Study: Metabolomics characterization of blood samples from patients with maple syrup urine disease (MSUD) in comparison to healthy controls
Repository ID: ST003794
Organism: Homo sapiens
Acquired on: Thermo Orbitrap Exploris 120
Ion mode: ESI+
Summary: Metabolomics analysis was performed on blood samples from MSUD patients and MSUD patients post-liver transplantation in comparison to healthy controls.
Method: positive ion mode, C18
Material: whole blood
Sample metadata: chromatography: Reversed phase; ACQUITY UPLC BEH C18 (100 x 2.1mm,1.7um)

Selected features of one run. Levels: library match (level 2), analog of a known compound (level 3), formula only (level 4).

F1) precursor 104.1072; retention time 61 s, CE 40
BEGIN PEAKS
58.0657  3 (C3H8N+ (loss of C2H6O)),
60.0813  32 (C3H10N+ (loss of C2H4O)),
104.1071  100 (precursor)
END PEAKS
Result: The ion is C5H14NO+. Possibly formed in the source.

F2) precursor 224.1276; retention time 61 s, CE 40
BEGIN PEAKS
58.0654  10 (C3H8N+ (loss of C9H10O3)),
60.0809  6 (C3H10N+ (loss of C9H8O3)),
77.0388  4 (C6H5+ (loss of C6H13NO3)),
79.0546  18 (C6H7+ (loss of C6H11NO3)),
91.0545  12 (C7H7+ (loss of C5H11NO3)),
93.0700  48 (C7H9+ (loss of C5H9NO3)),
94.0727  3,
95.0493  4 (C6H7O+ (loss of C6H11NO2)),
119.0487  8 (C8H7O+ (loss of C4H11NO2)),
121.0647  18 (C8H9O+ (loss of C4H9NO2)),
165.0541  34 (C9H9O3+ (loss of C3H9N)),
166.0606  3,
210.0142  3,
224.1274  100 (precursor)
END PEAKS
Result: The ion is C12H18NO3+.
Chance of each structure for C12H18NO3 [M]+: 0.10 tyrosine betaine, C[N+](C)(C)C(Cc1ccc(O)cc1)C(=O)O | 0.05 C[N+](C)(C)CC(OC(=O)O)c1ccccc1 (in silico) | 0.85 other

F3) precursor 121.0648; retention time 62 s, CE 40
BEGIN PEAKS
53.0392  9 (C4H5+ (loss of C4H4O)),
58.9958  8,
65.0394  10 (C5H5+ (loss of C3H4O)),
76.0224  10,
77.0395  15 (C6H5+ (loss of C2H4O)),
91.0547  41 (C7H7+ (loss of CH2O)),
93.0341  8 (C6H5O+ (loss of C2H4)),
93.0705  45 (C7H9+ (loss of CO)),
95.0495  21 (C6H7O+ (loss of C2H2)),
103.0542  47 (C8H7+ (loss of H2O)),
104.0583  11,
107.0738  6,
121.0653  100 (precursor)
END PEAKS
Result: The ion is C8H9O+.

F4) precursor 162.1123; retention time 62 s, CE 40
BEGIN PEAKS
53.0389  4 (C4H5+ (loss of C3H11NO3)),
57.0339  2 (C3H5O+ (loss of C4H11NO2)),
57.0703  5 (C4H9+ (loss of C3H7NO3)),
58.0657  4 (C3H8N+ (loss of C4H8O3)),
58.9957  2,
60.0449  2 (C2H6NO+ (loss of C5H10O2)),
60.0813  28 (C3H10N+ (loss of C4H6O3)),
77.0390  11 (C6H5+ (loss of CH11NO3)),
79.0544  6 (C6H7+ (loss of CH9NO3)),
84.0446  2 (C4H6NO+ (loss of C3H10O2)),
84.9599  18,
85.0286  12 (C4H5O2+ (loss of C3H11NO)),
86.9904  2,
92.0259  3,
95.0493  9 (C6H7O+ (loss of CH9NO2)),
102.0918  11 (C5H12NO+ (loss of C2H4O2)),
103.0390  33 (C4H7O3+ (loss of C3H9N)),
105.0331  4,
107.0488  2,
120.0219  3,
121.0646  10,
133.0281  29,
134.0679  2,
135.0439  27,
145.0328  6,
156.9747  3,
162.1123  100 (precursor)
END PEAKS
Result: The ion is C7H16NO3+.

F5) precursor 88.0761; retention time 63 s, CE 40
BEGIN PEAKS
55.0546  7,
56.0499  2 (C3H6N+ (loss of CH4O)),
60.0447  2 (C2H6NO+ (loss of C2H4)),
70.0655  7 (C4H8N+ (loss of H2O)),
70.9794  1,
71.0498  1 (C4H7O+ (loss of NH3)),
72.0449  21 (C3H6NO+ (loss of CH4)),
88.0759  100 (precursor)
END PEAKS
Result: The ion is C4H10NO+.
Chance of each structure for C4H9NO [M+H]+: 0.34 Isobutyramide, CC(C)C(N)=O | 0.17 Dimethylacetamide, CC(=O)N(C)C | 0.13 Butyramide, CCCC(N)=O | 0.04 2-amino-2-methylcyclopropan-1-ol, CC1(N)CC1O | 0.04 butanal oxime, CCCC=NO | 0.28 other

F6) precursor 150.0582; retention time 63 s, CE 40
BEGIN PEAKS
56.0500  100 (C3H6N+ (loss of C2H6O2S)),
61.0111  45 (C2H5S+ (loss of C3H7NO2)),
65.0390  5 (C5H5+ (loss of H7NO2S)),
68.9826  40,
74.0242  5 (C2H4NO2+ (loss of C3H8S)),
74.0607  7 (C3H8NO+ (loss of C2H4OS)),
82.0142  41,
84.0448  7 (C4H6NO+ (loss of CH6OS)),
86.9932  25,
87.0266  10 (C4H7S+ (loss of CH5NO2)),
90.9033  7,
100.0247  40,
102.0554  22 (C4H8NO2+ (loss of CH4S)),
104.0530  82 (C4H10NS+ (loss of CH2O2)),
105.0036  9,
105.0561  4,
110.0088  40,
122.0307  16,
128.0192  92,
131.9306  5,
133.0315  55 (C5H9O2S+ (loss of NH3)),
150.0577  13 (precursor)
END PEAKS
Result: [M+H]+ of C5H11NO2S: Methionine, CSCCC(N)C(=O)O.
Chance of each structure for C5H11NO2S [M+H]+: 0.90 Methionine, CSCCC(N)C(=O)O | 0.10 other

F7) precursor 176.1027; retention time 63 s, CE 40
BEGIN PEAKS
70.0656  100 (C4H8N+ (loss of C2H6N2O3)),
113.0081  5,
113.0710  65 (C5H9N2O+ (loss of CH5NO2)),
114.0545  12 (C5H8NO2+ (loss of CH6N2O)),
115.0864  15 (C5H11N2O+ (loss of CH3NO2)),
116.0708  10 (C5H10NO2+ (piece *CCCC(N)C(=O)O)),
131.0190  13,
159.0138  5,
159.0762  94 (C6H11N2O3+ (loss of NH3)),
160.0786  6
END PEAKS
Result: [M+H]+ of Citrulline (C6H13N3O3); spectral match. NC(=O)NCCCC(N)C(=O)O

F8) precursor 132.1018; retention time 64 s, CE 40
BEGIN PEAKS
69.0703  7 (C5H9+ (loss of CH5NO2)),
86.0967  100 (C5H12N+ (loss of CH2O2)),
87.1003  7
END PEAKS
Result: Ion C6H14NO2+, likely [M+H]+ of C6H13NO2; structure open. Class: Carboxylic acids and derivatives.
Chance of each structure for C6H13NO2 [M+H]+: 0.28 Leucine, CC(C)CC(N)C(=O)O | 0.08 Isoleucine, CCC(C)C(N)C(=O)O | 0.64 other

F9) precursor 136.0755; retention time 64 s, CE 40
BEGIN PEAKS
91.0544  100 (C7H7+ (loss of CH3NO)),
92.0577  8,
94.0402  12,
107.0492  4 (C7H7O+ (loss of CH3N)),
110.0349  21,
119.0344  12,
119.0494  36 (C8H7O+ (loss of NH3)),
120.0525  4,
136.0758  49 (precursor)
END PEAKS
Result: The ion is C8H10NO+. Possibly formed in the source.

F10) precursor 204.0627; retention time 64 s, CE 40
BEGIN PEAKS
60.0812  14,
70.0659  10 (C4H8N+ (loss of C5H3NaO3)),
84.0448  6 (C4H6NO+ (loss of C5H5NaO2)),
84.0811  6 (C5H10N+ (loss of C4HNaO3)),
85.0287  100 (C4H5O2+ (loss of C5H6NNaO)),
95.0842  5,
109.0990  4,
112.1121  10,
129.1389  7,
137.1252  4,
138.0541  8 (C7H8NO2+ (loss of C2H3NaO)),
145.0493  14 (C7H8NNaO+•),
149.0233  36 (C8H5O3+ (loss of CH6NNa)),
186.9726  5,
187.0075  7,
195.0371  5,
204.0629  40 (precursor)
END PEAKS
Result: The ion is C9H11NNaO3+. This ion alone may not settle the call.

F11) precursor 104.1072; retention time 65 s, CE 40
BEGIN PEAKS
58.0656  4 (C3H8N+ (loss of C2H6O)),
60.0812  32 (C3H10N+ (loss of C2H4O)),
68.9825  2,
86.9931  2,
95.0493  2,
104.1070  100 (precursor)
END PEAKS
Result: The ion is C5H14NO+. Possibly formed in the source.

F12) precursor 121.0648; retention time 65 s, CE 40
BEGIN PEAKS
53.0391  9 (C4H5+ (loss of C4H4O)),
58.9959  7,
65.0388  10 (C5H5+ (loss of C3H4O)),
76.0221  6,
77.0387  13 (C6H5+ (loss of C2H4O)),
91.0546  39 (C7H7+ (loss of CH2O)),
92.0577  6,
93.0703  43 (C7H9+ (loss of CO)),
95.0488  18 (C6H7O+ (loss of C2H2)),
97.0660  4,
103.0543  39 (C8H7+ (loss of H2O)),
104.0571  13,
105.0700  5,
121.0649  100 (precursor)
END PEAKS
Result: The ion is C8H9O+.
